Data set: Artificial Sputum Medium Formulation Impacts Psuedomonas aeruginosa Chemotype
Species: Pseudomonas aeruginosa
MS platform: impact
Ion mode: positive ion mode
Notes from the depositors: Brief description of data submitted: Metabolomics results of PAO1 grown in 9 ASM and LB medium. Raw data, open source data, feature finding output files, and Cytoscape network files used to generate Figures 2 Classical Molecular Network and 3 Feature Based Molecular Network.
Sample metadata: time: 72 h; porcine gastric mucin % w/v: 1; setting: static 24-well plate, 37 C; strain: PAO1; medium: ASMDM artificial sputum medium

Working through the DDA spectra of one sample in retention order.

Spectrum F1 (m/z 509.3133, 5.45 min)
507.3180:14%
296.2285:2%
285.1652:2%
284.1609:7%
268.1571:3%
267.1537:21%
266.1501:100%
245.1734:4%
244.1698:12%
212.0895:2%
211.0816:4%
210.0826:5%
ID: The ion is C32H42N2NaO2+. (p = 0.92).
Peak assignments: 244.1698 C16H22NO+ | 266.1501 C16H21NNaO+ | 284.1609 C16H23NNaO2+

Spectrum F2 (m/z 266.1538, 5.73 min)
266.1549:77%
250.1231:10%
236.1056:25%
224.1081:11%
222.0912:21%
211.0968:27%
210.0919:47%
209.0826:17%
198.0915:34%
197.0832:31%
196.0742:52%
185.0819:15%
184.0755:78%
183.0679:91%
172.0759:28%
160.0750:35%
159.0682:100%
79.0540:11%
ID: C18H20NO+ fits the precursor and fragments; [M+H]+ of C18H19NO. Structure not assigned.
Peak assignments: 79.0540 C6H7+ | 160.0750 C10H10NO+ | 172.0759 C11H10NO+ (C7H10 lost) | 184.0755 C12H10NO+ (C6H10 lost) | 196.0742 C13H10NO+ (C5H10 lost) | 198.0915 C13H12NO+ (C5H8 lost) | 210.0919 C14H12NO+ (C4H8 lost) | 222.0912 C15H12NO+ (C3H8 lost) | 224.1081 C15H14NO+ (C3H6 lost) | 236.1056 C16H14NO+ (C2H6 lost) | 250.1231 C17H16NO+ (CH4 lost) | 266.1549 C18H20NO+ precursor

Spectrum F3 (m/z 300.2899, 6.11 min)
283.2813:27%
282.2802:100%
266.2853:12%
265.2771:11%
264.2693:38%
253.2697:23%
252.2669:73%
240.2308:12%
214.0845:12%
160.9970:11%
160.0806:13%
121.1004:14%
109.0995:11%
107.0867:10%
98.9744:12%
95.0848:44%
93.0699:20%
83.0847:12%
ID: The ion is C18H38NO2+. (p = 0.99).
Peak assignments: 83.0847 C6H11+ | 93.0699 C7H9+ | 95.0848 C7H11+ | 121.1004 C9H13+ | 240.2308 C15H30NO+ (C3H8O lost) | 252.2669 C17H34N+ (CH4O2 lost) | 264.2693 C18H34N+ (2 H2O lost) | 282.2802 C18H36NO+ (H2O lost)

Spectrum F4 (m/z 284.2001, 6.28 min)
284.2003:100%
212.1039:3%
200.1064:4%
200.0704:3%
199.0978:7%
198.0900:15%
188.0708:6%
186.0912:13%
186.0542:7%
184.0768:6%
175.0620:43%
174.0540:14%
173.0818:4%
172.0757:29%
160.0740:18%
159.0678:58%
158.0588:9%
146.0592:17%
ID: The ion is C19H26NO+. Class: Quinolines and derivatives. (p = 0.95).
Peak assignments: 146.0592 C9H8NO+ | 158.0588 C10H8NO+ | 172.0757 C11H10NO+ | 184.0768 C12H10NO+ | 186.0912 C12H12NO+ (C7H14 lost) | 198.0900 C13H12NO+ (C6H14 lost) | 200.1064 C13H14NO+ (C6H12 lost) | 284.2003 C19H26NO+ precursor
Possible structures for C19H25NO [M+H]+ (probability): CCCCCCCCC=Cc1cc(=O)c2ccccc2[nH]1 (in silico) 0.16 | none of these 0.84

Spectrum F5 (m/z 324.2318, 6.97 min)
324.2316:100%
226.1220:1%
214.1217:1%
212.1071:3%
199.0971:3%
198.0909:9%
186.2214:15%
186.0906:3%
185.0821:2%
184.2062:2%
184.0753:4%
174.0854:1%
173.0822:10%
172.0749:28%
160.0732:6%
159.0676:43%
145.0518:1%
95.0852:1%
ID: Ion formula probably C22H30NO+. (p = 0.67).
Peak assignments: 172.0749 C11H10NO+ | 184.0753 C12H10NO+ | 186.0906 C12H12NO+ | 198.0909 C13H12NO+ | 212.1071 C14H14NO+ | 324.2316 C22H30NO+ precursor

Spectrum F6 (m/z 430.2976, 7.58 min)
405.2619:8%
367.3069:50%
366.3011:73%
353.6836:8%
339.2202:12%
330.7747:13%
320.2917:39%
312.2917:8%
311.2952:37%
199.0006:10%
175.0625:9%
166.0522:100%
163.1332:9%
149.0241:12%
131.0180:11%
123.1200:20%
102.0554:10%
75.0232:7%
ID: Likely formula C23H43NO4S ([M+H]+, ion C23H44NO4S+). Class: Carboxylic acids and derivatives. (p = 0.98).
Peak assignments: 102.0554 C4H8NO2+ | 149.0241 C8H5O3+ | 163.1332 C8H19O3+ | 166.0522 C5H12NO3S+ | 311.2952 C20H39O2+ | 320.2917 C21H38NO+ | 366.3011 C22H40NO3+ (CH4OS lost)

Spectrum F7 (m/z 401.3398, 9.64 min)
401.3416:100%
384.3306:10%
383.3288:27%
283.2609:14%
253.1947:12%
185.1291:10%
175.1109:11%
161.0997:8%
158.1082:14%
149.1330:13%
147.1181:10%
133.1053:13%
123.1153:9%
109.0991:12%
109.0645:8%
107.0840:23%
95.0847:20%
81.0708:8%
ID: The ion is C27H45O2+. Class: Steroids and steroid derivatives. (p = 1.00).
Peak assignments: 81.0708 C6H9+ | 95.0847 C7H11+ | 107.0840 C8H11+ | 109.0645 C7H9O+ | 123.1153 C9H15+ | 149.1330 C11H17+ | 175.1109 C12H15O+ | 283.2609 C18H35O2+ | 383.3288 C27H43O+ (H2O lost) | 401.3416 C27H45O2+ precursor
Possible structures for C27H44O2 [M+H]+ (probability): alfacalcidol, C=C1C(=CC=C2CCCC3(C)C2CCC3C(C)CCCC(C)C)CC(O)CC1O 0.27 | cholesta-5,7-dien-3beta,25-diol, CC(CCCC(C)(C)O)C1CCC2C3=CC=C4CC(O)CCC4(C)C3CCC21C 0.04 | 25-epoxycholesterol, CC(CCC1OC1(C)C)C1CCC2C3CC=C4CC(O)CCC4(C)C3CCC12C 0.03 | none of these 0.66

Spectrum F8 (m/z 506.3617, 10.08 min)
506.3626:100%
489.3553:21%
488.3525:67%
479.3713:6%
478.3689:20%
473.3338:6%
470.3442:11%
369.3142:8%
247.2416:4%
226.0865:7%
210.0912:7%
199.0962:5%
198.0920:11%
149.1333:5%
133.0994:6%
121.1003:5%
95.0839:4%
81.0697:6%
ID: The ion is best explained as C33H48NO3+.
Peak assignments: 81.0697 C6H9+ | 121.1003 C9H13+ | 149.1333 C11H17+ | 198.0920 C13H12NO+ | 210.0912 C14H12NO+ | 226.0865 C14H12NO2+ | 247.2416 C18H31+ | 369.3142 C26H41O+ | 470.3442 C33H44NO+ (2 H2O lost) | 478.3689 C32H48NO2+ (CO lost) | 488.3525 C33H46NO2+ (H2O lost) | 506.3626 C33H48NO3+ precursor

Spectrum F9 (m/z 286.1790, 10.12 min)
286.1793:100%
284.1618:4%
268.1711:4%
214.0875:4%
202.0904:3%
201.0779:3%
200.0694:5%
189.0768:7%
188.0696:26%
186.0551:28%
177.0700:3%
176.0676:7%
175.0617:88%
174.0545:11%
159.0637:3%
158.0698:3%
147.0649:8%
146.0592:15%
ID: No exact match. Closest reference: 2-heptyl-3-hydroxy-4(1H)-Quinolone, CCCCCCCc1[nH]c2ccccc2c(=O)c1O ([M+H]+ 260.1645), shifted by +26.0157 (+C2H2). That gives C18H23NO2 ([M+H]+). The link is tentative.
Peak assignments: 146.0592 C9H8NO+ | 174.0545 C10H8NO2+ | 188.0696 C11H10NO2+ (C7H14 lost) | 200.0694 C12H10NO2+ (C6H14 lost) | 286.1793 C18H24NO2+ precursor
